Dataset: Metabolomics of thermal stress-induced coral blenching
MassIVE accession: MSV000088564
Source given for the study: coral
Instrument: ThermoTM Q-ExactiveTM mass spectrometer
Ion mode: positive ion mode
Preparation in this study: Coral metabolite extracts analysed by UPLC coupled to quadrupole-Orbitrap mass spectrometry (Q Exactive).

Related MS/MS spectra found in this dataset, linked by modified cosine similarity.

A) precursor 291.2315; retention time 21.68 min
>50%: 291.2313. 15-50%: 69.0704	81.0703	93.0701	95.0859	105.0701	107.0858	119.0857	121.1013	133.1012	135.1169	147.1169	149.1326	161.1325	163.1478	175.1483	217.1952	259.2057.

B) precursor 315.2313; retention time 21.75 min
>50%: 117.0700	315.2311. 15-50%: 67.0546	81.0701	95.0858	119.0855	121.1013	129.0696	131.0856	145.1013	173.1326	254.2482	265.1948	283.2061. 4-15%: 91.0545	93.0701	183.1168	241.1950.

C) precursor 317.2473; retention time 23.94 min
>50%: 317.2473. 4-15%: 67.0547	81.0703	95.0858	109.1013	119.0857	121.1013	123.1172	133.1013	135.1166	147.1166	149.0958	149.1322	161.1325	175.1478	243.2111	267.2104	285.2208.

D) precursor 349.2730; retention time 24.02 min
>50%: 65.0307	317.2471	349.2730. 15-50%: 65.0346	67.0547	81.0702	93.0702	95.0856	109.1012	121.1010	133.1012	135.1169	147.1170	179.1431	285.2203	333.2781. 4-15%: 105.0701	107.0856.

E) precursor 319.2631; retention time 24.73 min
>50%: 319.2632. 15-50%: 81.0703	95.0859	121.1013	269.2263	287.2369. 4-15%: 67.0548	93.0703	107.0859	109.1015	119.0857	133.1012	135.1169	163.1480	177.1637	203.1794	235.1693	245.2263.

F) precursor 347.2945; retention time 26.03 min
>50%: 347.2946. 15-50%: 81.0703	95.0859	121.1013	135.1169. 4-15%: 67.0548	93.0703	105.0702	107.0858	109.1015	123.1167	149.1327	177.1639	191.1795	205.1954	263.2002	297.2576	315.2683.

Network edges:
E = C +H2 (2.0157)
F = E +C2H4 (28.0314)
E = A +C2H4 (28.0316)
C = B +H2 (2.0161)
D = C +CH4O (32.0257)

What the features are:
E: Peaks explained: 287.2369 C20H31O+, 121.1013 C9H13+. [M+H]+ of FA 20:4 methyl ester, C21H34O2; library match, given at the level the spectrum supports.
C: Composition C21H33O2+; not identified further.
F: Composition C23H39O2+; not identified further. Confidence 0.99.
A: Composition C19H31O2+; not identified further.
B: Fragment formulas: 283.2061 C20H27O+, 265.1948 C20H25+, 131.0856 C10H11+, 129.0696 C10H9+, 117.0700 C9H9+, 95.0858 C7H11+. Composition C21H31O2+; not identified further. Confidence 1.00.
D: Assigned ions: 317.2471 C21H33O2+, 179.1431 C12H19O+, 133.1012 C10H13+, 121.1010 C9H13+, 81.0702 C6H9+, 67.0547 C5H7+. Composition C22H37O3+; not identified further. Confidence 0.98.
